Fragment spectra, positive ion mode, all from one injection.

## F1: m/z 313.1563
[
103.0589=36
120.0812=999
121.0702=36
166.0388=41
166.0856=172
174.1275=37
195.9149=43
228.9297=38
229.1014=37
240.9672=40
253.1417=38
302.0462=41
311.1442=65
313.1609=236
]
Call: Ion C18H21N2O3+, likely [M+H]+ of C18H20N2O3; structure open. Class: Carboxylic acids and derivatives. RT = 2.5 min.
Ranked candidates for C18H20N2O3 [M+H]+: Phe-Phe, NC(Cc1ccccc1)C(=O)NC(Cc1ccccc1)C(=O)O: 0.36; Cc1ccc(NC(=O)NC(Cc2ccccc2)C(=O)O)cc1C: 0.05; none of these: 0.59
Peaks: m/z 120.0812 C8H10N+ loss of C10H11NO3

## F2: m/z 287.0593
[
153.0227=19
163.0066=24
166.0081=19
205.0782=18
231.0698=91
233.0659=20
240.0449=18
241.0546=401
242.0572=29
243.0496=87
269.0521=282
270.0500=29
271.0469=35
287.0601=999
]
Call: Ion formula C15H12ClN2O2+; adduct and structure open. Class: Benzodiazepines. RT = 4.3 min.
Peaks: m/z 287.0601 C15H12ClN2O2+ precursor; m/z 241.0546 C14H10ClN2+ loss of CH2O2; m/z 231.0698 C13H12ClN2+ loss of C2O2; m/z 205.0782 C14H9N2+ loss of CH3ClO2; m/z 163.0066 C8H4ClN2+ loss of C7H8O2; m/z 153.0227 C7H6ClN2+ loss of C8H6O2

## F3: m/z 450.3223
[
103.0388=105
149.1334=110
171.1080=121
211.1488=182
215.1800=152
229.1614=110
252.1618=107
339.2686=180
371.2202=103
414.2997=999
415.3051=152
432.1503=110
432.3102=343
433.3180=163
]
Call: Ion formula C26H44NO5+; adduct and structure open. Class: Steroids and steroid derivatives. RT = 5.6 min.
Peaks: m/z 432.3102 C26H42NO4+ loss of H2O; m/z 414.2997 C26H40NO3+ loss of 2 H2O; m/z 339.2686 C24H35O+ loss of C2H9NO4; m/z 252.1618 C14H22NO3+ loss of C12H22O2; m/z 229.1614 C16H21O+; m/z 215.1800 C16H23+; m/z 211.1488 C16H19+; m/z 149.1334 C11H17+; m/z 103.0388 C4H7O3+

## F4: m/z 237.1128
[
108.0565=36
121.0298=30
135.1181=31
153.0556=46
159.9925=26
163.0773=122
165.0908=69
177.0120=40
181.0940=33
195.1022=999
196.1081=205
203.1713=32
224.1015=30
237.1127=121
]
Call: Ion C13H17O4+, likely [M+H]+ of C13H16O4; structure open. RT = 5.6 min.
Ranked candidates for C13H16O4 [M+H]+: [2,6-dimethoxy-4-[(E)-prop-1-enyl]phenyl] acetate, CC=Cc1cc(OC)c(OC(C)=O)c(OC)c1: 0.19; none of these: 0.81
Peaks: m/z 237.1127 C13H17O4+ precursor; m/z 195.1022 C11H15O3+ loss of C2H2O; m/z 165.0908 C10H13O2+ loss of C3H4O2; m/z 163.0773 C10H11O2+ loss of C3H6O2; m/z 153.0556 C8H9O3+ loss of C5H8O

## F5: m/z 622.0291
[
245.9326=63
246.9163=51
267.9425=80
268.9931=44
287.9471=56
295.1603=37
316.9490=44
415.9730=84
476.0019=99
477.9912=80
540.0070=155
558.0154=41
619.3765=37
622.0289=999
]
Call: Unassigned. RT = 6.6 min

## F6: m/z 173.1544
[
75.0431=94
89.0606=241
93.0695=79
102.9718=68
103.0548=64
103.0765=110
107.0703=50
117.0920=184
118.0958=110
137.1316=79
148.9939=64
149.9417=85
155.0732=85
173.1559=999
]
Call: Ion C10H21O2+, likely [M+H]+ of C10H20O2; structure open. RT = 6.6 min.
Ranked candidates for C10H20O2 [M+H]+: Methyl nonanoate, CCCCCCCCC(=O)OC: 0.32; Capric acid, CCCCCCCCCC(=O)O: 0.17; Butyl hexanoate, CCCCCC(=O)OCCCC: 0.05; none of these: 0.46
Peaks: m/z 173.1559 C10H21O2+ precursor; m/z 117.0920 C6H13O2+ loss of C4H8; m/z 103.0765 C5H11O2+ loss of C5H10; m/z 93.0695 C7H9+ loss of C3H12O2; m/z 75.0431 C3H7O2+ loss of C7H14

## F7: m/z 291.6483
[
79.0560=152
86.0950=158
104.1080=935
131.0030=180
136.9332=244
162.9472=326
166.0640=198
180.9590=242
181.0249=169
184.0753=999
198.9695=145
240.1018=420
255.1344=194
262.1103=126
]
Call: Unassigned. RT = 7.1 min

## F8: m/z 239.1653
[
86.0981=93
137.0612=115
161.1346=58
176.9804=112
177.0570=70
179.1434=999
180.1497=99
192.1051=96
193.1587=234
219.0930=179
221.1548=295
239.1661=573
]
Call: Ion formula C14H23O3+; adduct and structure open. RT = 7.2 min.
Ranked candidates for C14H22O3 [M+H]+: 3-(5-heptylfuran-2-yl)propanoic acid, CCCCCCCc1ccc(CCC(=O)O)o1: 0.07; 3,4-Dimethyl-5-pentyl-2-furanpropanoic acid, CCCCCc1oc(CCC(=O)O)c(C)c1C: 0.04; none of these: 0.89
Peaks: m/z 239.1661 C14H23O3+ precursor; m/z 221.1548 C14H21O2+ loss of H2O; m/z 193.1587 C13H21O+ loss of CH2O2; m/z 179.1434 C12H19O+ loss of C2H4O2; m/z 161.1346 C12H17+ loss of C2H6O3; m/z 137.0612 C8H9O2+ loss of C6H14O

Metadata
Sample origin: Homo sapiens
Instrument: maXis 4G
Preparation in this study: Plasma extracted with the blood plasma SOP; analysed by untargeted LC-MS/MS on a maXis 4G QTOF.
Clinical group: healthy
Material: blood plasma
Title: Nobel twin study blood plasma
Repository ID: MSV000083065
